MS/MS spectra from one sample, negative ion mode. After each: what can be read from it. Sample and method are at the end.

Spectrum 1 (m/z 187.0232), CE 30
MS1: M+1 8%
187.023   100% = C7H7O6- (precursor)
127.002   63% = C5H3O4- loss of C2H4O2
71.012   12% = C3H3O2-
83.012   6% = C4H3O2-
113.023   5% = C5H5O3- loss of C2H2O3
99.007   5% = C4H3O3- loss of C3H4O3
85.028   3% = C4H5O2-
99.924   3%
115.002   2% = C4H3O4- loss of C3H4O2
125.096   2%
112.986   2% = C4HO4- loss of C3H6O2
141.127   2%
143.033   2%
55.017   2%
Assignment: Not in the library, but it fragments like Ascorbic acid (O=C1OC(C(O)CO)C(O)=C1O) offset by +12.0000 = +C. That gives C7H8O6 ([M-H]-). Treat the relationship as a lead only. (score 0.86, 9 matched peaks). Retention 1.4 min.

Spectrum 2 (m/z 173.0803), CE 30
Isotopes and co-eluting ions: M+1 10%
111.080   100% = C7H11O- loss of CH2O3
173.080   58% = C8H13O4- (precursor)
72.991   10% = C2HO3-
129.090   9% = C7H13O2- loss of CO2
117.018   7% = C4H5O4- loss of C4H8
59.012   6% = C2H3O2-
83.049   5% = C5H7O- loss of C3H6O3
89.022   2%
Assignment: Ion formula C8H13O4-; adduct and structure open. Retention 1.5 min.

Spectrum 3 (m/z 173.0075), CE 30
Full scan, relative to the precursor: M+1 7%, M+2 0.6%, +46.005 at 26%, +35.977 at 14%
117.018   100% = C4H5O4- loss of C2O2
71.012   86% = C3H3O2-
59.012   78% = C2H3O2-
112.986   53% = C4HO4- loss of C2H4O2
72.991   42% = C2HO3-
142.997   39% = C5H3O5- loss of CH2O
99.007   37% = C4H3O3- loss of C2H2O3
111.080   36%
89.023   30% = C3H5O3- loss of C3O3
173.007   14% = C6H5O6- (precursor)
115.002   12% = C4H3O4- loss of C2H2O2
83.012   6% = C4H3O2- loss of C2H2O4
73.028   6% = C3H5O2- loss of C3O4
55.017   5% = C3H3O-
Assignment: Ion formula C6H5O6-; adduct and structure open. Retention 1.5 min.

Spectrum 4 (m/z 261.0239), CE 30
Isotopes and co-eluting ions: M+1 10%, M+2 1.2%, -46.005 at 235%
111.007   100% = C5H3O3-
215.018   88% = C8H7O7- loss of CH2O2
187.023   69% = C7H7O6- loss of C2H2O3
181.049   41%
154.997   23%
127.002   18% = C5H3O4-
141.018   10% = C6H5O4-
166.026   6%
83.012   5% = C4H3O2-
109.028   5% = C6H5O2-
81.033   4% = C5H5O-
179.069   4%
83.048   3%
65.038   3%
Assignment: Ion formula C9H9O9-; adduct and structure open. This ion alone may not settle the call. Retention 1.4 min.

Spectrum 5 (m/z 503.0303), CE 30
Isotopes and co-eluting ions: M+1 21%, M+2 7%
423.074   100% = C19H19O9S- loss of SO3
343.117   21%
283.096   16%
313.107   9% = C18H17O5-
151.038   5% = C8H7O3-
79.956   4%
96.958   3%
137.023   3%
282.089   2%
Assignment: Likely formula C19H20O12S2 ([M-H]-, ion C19H19O12S2-). Retention 1.5 min.
Candidates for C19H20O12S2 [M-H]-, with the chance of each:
- COc1cc(C2OCC3C(c4ccc(OS(=O)(=O)O)c(O)c4)OCC23)ccc1OS(=O)(=O)O (in silico): 0.07
- COc1cc(C2OCC3C(c4ccc(O)c(OS(=O)(=O)O)c4)OCC23)ccc1OS(=O)(=O)O (in silico): 0.06
- COc1cc(C2OCC3C(c4ccc(OS(=O)(=O)O)c(OS(=O)(=O)O)c4)OCC23)ccc1O (in silico): 0.03
- something else: 0.84

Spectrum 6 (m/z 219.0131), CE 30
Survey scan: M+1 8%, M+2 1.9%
99.007   100% = C4H3O3-
129.018   58% = C5H5O4- loss of C2H2O4
111.007   48% = C5H3O3-
71.012   43% = C3H3O2-
57.033   40% = C3H5O-
85.028   22% = C4H5O2-
83.012   19% = C4H3O2-
139.038   18%
79.956   17%
73.028   17% = C3H5O2-
203.972   15%
124.015   11%
80.963   5%
173.008   5% = C6H5O6- loss of CH2O2
Assignment: Ion formula C7H7O8-; adduct and structure open. Retention 1.4 min.

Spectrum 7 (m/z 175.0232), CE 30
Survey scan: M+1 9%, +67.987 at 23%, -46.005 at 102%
115.002   100% = C4H3O4- loss of C2H4O2
87.007   45% = C3H3O3- loss of C3H4O3
71.012   39% = C3H3O2-
175.023   35% = C6H7O6- (precursor)
59.012   29% = C2H3O2-
124.986   2%
72.992   2% = C2HO3-
85.028   2% = C4H5O2- loss of C2H2O4
Assignment: Neutral formula C6H8O6 ([M-H]-); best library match Ascorbic acid, SMILES O=C1OC(C(O)CO)C(O)=C1O. The spectrum does not separate it from OCC(O)c1oc(O)c(O)c1O. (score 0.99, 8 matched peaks). Retention 1.5 min.

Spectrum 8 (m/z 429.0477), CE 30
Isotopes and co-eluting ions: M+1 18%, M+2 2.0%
349.091   100% = C17H17O8- loss of SO3
175.038   78% = C10H7O3-
429.048   29% = C17H17O11S- (precursor)
149.059   23% = C9H9O2-
193.049   16% = C10H9O4-
134.036   6%
160.015   5%
173.044   5% = C7H9O5-
349.141   2%
Assignment: Likely formula C17H18O11S ([M-H]-, ion C17H17O11S-). Retention 1.4 min.
Candidates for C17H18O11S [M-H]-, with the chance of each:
- COc1cc(C=CC(=O)OC2CC3(O)CC(OC3=O)C2O)ccc1OS(=O)(=O)O (in silico): 0.13
- COc1cc(C=CC(=O)OC2C(O)CC3(O)CC2OC3=O)ccc1OS(=O)(=O)O (in silico): 0.04
- COc1cc(C=CC(=O)OC2CC(C(=O)O)=CC(O)C2OS(=O)(=O)O)ccc1O (in silico): 0.03
- something else: 0.80

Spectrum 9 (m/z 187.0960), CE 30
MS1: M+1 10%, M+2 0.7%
125.095   100% = C8H13O- loss of CH2O3
187.096   58% = C9H15O4- (precursor)
97.064   6% = C6H9O- loss of C3H6O3
143.106   2% = C8H15O2- loss of CO2
Assignment: Neutral formula C9H16O4 ([M-H]-); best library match Azelaic acid, SMILES C(=O)(O)CCCCCCCC(=O)O. Retention 1.5 min.

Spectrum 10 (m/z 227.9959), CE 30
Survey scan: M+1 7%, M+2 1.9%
227.996   100% = C8H6NO5S- (precursor)
148.039   87% = C8H6NO2- loss of SO3
79.956   21%
80.964   7% = HO3S-
99.108   2%
64.964   2%
Assignment: Likely formula C8H7NO5S ([M-H]-, ion C8H6NO5S-). Retention 2.0 min.
Candidates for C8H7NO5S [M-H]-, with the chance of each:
- (2-oxo-1,3-dihydroindol-5-yl) hydrogen sulfate, O=C1Cc2cc(OS(=O)(=O)O)ccc2N1: 0.24
- (5-hydroxy-1H-indol-6-yl) hydrogen sulfate, O=S(=O)(O)Oc1cc2[nH]ccc2cc1O: 0.06
- 5,6-dihydroxyindole-1-sulfonic acid, O=S(=O)(O)n1ccc2cc(O)c(O)cc21: 0.05
- something else: 0.65

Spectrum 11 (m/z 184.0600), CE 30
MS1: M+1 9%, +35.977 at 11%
142.049   100% = C6H8NO3- loss of C2H2O
125.023   19% = C6H5O3- loss of C2H5NO
184.060   7% = C8H10NO4- (precursor)
97.028   3%
Assignment: Tentative composition C8H10NO4-. Retention 1.6 min.

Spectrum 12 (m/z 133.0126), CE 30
115.002   100% = C4H3O4- loss of H2O
71.012   38% = C3H3O2- loss of CH2O3
94.894   24%
Assignment: Ion formula C4H5O5-; adduct and structure open. Retention 1.8 min.

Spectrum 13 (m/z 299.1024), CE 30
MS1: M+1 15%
299.102   100% = C16H15N2O4- (precursor)
239.082   16% = C14H11N2O2- loss of C2H4O2
281.091   12% = C16H13N2O3- loss of H2O
257.092   10% = C14H13N2O3- loss of C2H2O
279.869   1%
104.957   1%
226.885   1%
190.924   1%
Assignment: Ion formula C16H15N2O4-; adduct and structure open. Likely class: Benzene and substituted derivatives. Retention 1.8 min.

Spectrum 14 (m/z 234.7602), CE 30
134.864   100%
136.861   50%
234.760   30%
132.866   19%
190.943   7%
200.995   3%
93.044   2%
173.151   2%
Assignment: Unknown. Retention 1.9 min.

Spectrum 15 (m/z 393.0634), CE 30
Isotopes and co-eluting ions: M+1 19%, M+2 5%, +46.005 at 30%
313.107   100% = C18H17O5- loss of SO3
393.063   75% = C18H17O8S- (precursor)
269.116   7% = C17H17O3-
83.012   4%
191.069   3%
Assignment: Likely formula C18H18O8S ([M-H]-, ion C18H17O8S-). Likely class: Furanoid lignans. Retention 1.5 min.

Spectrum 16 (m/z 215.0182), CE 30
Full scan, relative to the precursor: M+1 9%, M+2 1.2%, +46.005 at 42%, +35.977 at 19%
111.007   100% = C5H3O3-
83.012   11% = C4H3O2-
55.017   10% = C3H3O-
187.023   10% = C7H7O6- loss of CO
127.002   9% = C5H3O4- loss of C3H4O3
154.997   8%
81.033   5% = C5H5O-
113.023   5% = C5H5O3-
215.016   4% = C8H7O7- (precursor)
71.012   4% = C3H3O2-
65.038   4%
99.007   3%
109.028   3%
95.012   3%
Assignment: Ion formula C8H7O7-; adduct and structure open. Retention 1.4 min.

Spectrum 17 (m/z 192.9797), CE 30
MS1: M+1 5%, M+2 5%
192.980   100% = C5H5O6S- (precursor)
79.956   62%
113.023   46% = C5H5O3- loss of SO3
80.964   34% = HO3S-
57.033   24% = C3H5O-
164.985   11% = C4H5O5S- loss of CO
73.028   4% = C3H5O2-
85.028   2%
111.007   2%
129.018   2%
136.990   2%
101.023   2%
87.007   1%
Assignment: Likely formula C5H6O6S ([M-H]-, ion C5H5O6S-). Retention 1.5 min.

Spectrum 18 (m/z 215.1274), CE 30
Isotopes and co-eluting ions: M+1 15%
215.127   100% = C11H19O4- (precursor)
197.117   34% = C11H17O3- loss of H2O
111.007   29% = C5H3O3-
153.127   28% = C10H17O- loss of CH2O3
83.012   3% = C4H3O2-
127.002   3%
55.017   3% = C3H3O-
154.997   2%
113.022   2% = C5H5O3-
187.023   1%
81.033   1%
71.012   1%
65.038   1%
99.007   1%
Assignment: Likely formula C11H20O4 ([M-H]-, ion C11H19O4-). Likely class: Fatty Acyls. Retention 1.4 min.
Candidates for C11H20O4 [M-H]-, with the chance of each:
- Undecanedioic acid, O=C(O)CCCCCCCCCC(=O)O: 0.30
- something else: 0.70

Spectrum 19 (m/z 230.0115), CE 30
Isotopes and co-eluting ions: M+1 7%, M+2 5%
150.054   100% = C8H8NO2- (piece *Oc1ccc(NC(C)=O)cc1)
230.011   44% = C8H8NO5S- (precursor)
79.956   4%
Assignment: Paracetamol sulfate, CC(=O)Nc1ccc(OS(=O)(=O)O)cc1; C8H9NO5S, [M-H]-. No standard was run. Retention 1.5 min.
Candidates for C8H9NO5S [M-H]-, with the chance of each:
- Paracetamol sulfate, CC(=O)Nc1ccc(OS(=O)(=O)O)cc1: 0.96
- something else: 0.04

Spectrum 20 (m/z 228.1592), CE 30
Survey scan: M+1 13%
228.159   100% = C12H22NO3- (precursor)
211.132   24% = C12H19O3- loss of NH3
167.142   20% = C11H19O- loss of CH3NO2
210.148   5% = C12H20NO2- loss of H2O
184.169   2% = C11H22NO- loss of CO2
57.038   1%
57.041   1%
Assignment: Likely formula C12H23NO3 ([M-H]-, ion C12H22NO3-). Likely class: Fatty Acyls. Retention 1.5 min.
Candidates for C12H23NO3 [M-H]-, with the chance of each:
- 12-amino-12-oxododecanoic acid, NC(=O)CCCCCCCCCCC(=O)O (in silico): 0.12
- something else: 0.88

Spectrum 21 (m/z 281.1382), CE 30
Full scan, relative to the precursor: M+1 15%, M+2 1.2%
281.138   100% = C15H21O5- (precursor)
237.148   60% = C14H21O3- loss of CO2
171.116   41% = C13H15-
123.080   30% = C8H11O-
189.127   18% = C13H17O- loss of C2H4O4
245.029   17%
201.127   10% = C14H17O- loss of CH4O4
87.007   7% = C3H3O3-
207.138   6% = C13H19O2- loss of C2H2O3
203.251   5%
175.023   5%
219.139   5% = C14H19O2- loss of CH2O3
127.994   4%
Assignment: Likely formula C15H22O5 ([M-H]-, ion C15H21O5-). Likely class: Prenol lipids. Retention 1.5 min.
Candidates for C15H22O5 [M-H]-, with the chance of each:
- CC(C=CC1(O)C2(C)COC1(C)CC(O)C2)=CC(=O)O: 0.39
- CC1(CO)CC2C(O)C3COC(=O)C3=CC(C)(O)C2C1: 0.06
- something else: 0.55

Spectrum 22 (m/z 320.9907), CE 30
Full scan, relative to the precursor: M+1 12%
241.035   100% = C10H9O7- loss of SO3
241.070   22%
320.991   15% = C10H9O10S- (precursor)
125.023   5% = C6H5O3-
241.006   4%
204.142   3%
Assignment: Likely formula C10H10O10S ([M-H]-, ion C10H9O10S-). Retention 1.4 min.

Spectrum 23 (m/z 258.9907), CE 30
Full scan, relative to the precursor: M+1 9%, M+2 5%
179.033   100% = C9H7O4- loss of SO3
135.043   20% = C8H7O2-
258.991   19% = C9H7O7S- (precursor)
96.958   4% = HO4S-
Assignment: Likely formula C9H8O7S ([M-H]-, ion C9H7O7S-). Retention 1.6 min.

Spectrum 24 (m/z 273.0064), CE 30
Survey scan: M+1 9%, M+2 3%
193.049   100% = C10H9O4- loss of SO3
178.026   16%
273.006   13% = C10H9O7S- (precursor)
149.059   11% = C9H9O2-
134.036   6%
96.958   5% = HO4S-
Assignment: Likely formula C10H10O7S ([M-H]-, ion C10H9O7S-). Likely class: Cinnamic acids and derivatives. Retention 1.9 min.
Candidates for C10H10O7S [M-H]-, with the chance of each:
- ferulic acid 4-sulfate, COc1cc(C=CC(=O)O)ccc1OS(=O)(=O)O: 0.48
- Isoferulic acid 3-sulfate, COc1ccc(C=CC(=O)O)cc1OS(=O)(=O)O: 0.09
- something else: 0.43

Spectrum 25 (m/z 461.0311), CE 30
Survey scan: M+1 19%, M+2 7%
230.011   100%
150.054   25% = C8H8NO2-
Assignment: Ion formula C16H17N2O10S2-; adduct and structure open. Retention 1.5 min.

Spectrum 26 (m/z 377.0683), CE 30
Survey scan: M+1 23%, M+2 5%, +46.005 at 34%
377.068   100% = C18H17O7S- (precursor)
297.112   80% = C18H17O4- loss of SO3
253.122   11% = C17H17O2-
189.054   5% = C11H9O3-
165.054   3% = C9H9O3-
107.049   3% = C7H7O-
121.064   2%
119.049   2%
Assignment: Likely formula C18H18O7S ([M-H]-, ion C18H17O7S-). Retention 1.5 min.
Candidates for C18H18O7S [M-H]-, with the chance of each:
- Enterolactone 3''-sulfate, O=C1OCC(Cc2cccc(OS(=O)(=O)O)c2)C1Cc1cccc(O)c1: 0.27
- Enterolactone 3'-sulfate, O=C1OCC(Cc2cccc(O)c2)C1Cc1cccc(OS(=O)(=O)O)c1: 0.27
- something else: 0.46

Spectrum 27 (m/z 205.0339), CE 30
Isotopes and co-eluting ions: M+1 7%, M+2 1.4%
115.002   100% = C4H3O4- loss of C3H6O3
71.012   63% = C3H3O2-
59.012   61% = C2H3O2-
87.007   30% = C3H3O3-
72.991   28% = C2HO3-
142.997   28% = C5H3O5- loss of C2H6O2
75.007   27% = C2H3O3-
99.007   27% = C4H3O3-
145.012   16% = C5H5O5- loss of C2H4O2
129.017   15% = C5H5O4- loss of C2H4O3
154.997   15%
117.017   12% = C4H5O4- loss of C3H4O3
175.023   11% = C6H7O6- loss of CH2O
111.007   11% = C5H3O3- loss of C2H6O4
Assignment: Ion formula C7H9O7-; adduct and structure open. Retention 1.6 min.

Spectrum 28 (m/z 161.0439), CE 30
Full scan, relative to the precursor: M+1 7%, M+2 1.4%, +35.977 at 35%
59.012   100% = C2H3O2-
73.028   77% = C3H5O2- loss of C3H4O3
81.033   59% = C5H5O- loss of CH4O4
71.012   51% = C3H3O2- loss of C3H6O3
116.927   44%
125.023   44% = C6H5O3- loss of 2 H2O
99.007   41% = C4H3O3- loss of C2H6O2
143.033   40% = C6H7O4- loss of H2O
161.044   37% = C6H9O5- (precursor)
71.049   26% = C4H7O- loss of C2H2O4
97.028   23% = C5H5O2- loss of CH2O2 + H2O
75.007   22% = C2H3O3- loss of C4H6O2
142.924   11%
72.991   11% = C2HO3- loss of C4H8O2
Assignment: Ion formula C6H9O5-; adduct and structure open. Retention 1.8 min.

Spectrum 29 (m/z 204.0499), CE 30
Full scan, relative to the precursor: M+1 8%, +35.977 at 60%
84.007   100% = C3H2NO2-
144.028   35% = C5H6NO4- loss of C2H4O2
115.002   4% = C4H3O4- loss of C3H7NO2
115.919   2%
158.010   2%
59.012   2%
Assignment: Tentative composition C7H10NO6-. Retention 1.6 min.

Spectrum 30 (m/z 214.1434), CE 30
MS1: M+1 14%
214.143   100% = C11H20NO3- (precursor)
153.127   25% = C10H17O- loss of CH3NO2
197.117   22% = C11H17O3- loss of NH3
196.133   4% = C11H18NO2- loss of H2O
148.112   3% = C10H14N- loss of CH6O3
66.964   3%
177.901   2%
201.994   1%
170.153   1% = C10H20NO- loss of CO2
170.125   1%
170.218   1%
64.969   1%
Assignment: Likely formula C11H21NO3 ([M-H]-, ion C11H20NO3-). Likely class: Fatty Acyls. Retention 1.5 min.
Candidates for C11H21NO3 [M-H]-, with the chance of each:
- 11-amino-11-oxoundecanoic acid, NC(=O)CCCCCCCCCC(=O)O (in silico): 0.15
- something else: 0.85

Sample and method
Source: Homo sapiens
MS platform: Thermo Q Exactive Plus Orbitrap
Sample metadata: method: HILIC, negative mode; time: time point 5; material: jejunum lumen supernatant; factor: Time point 5
Title: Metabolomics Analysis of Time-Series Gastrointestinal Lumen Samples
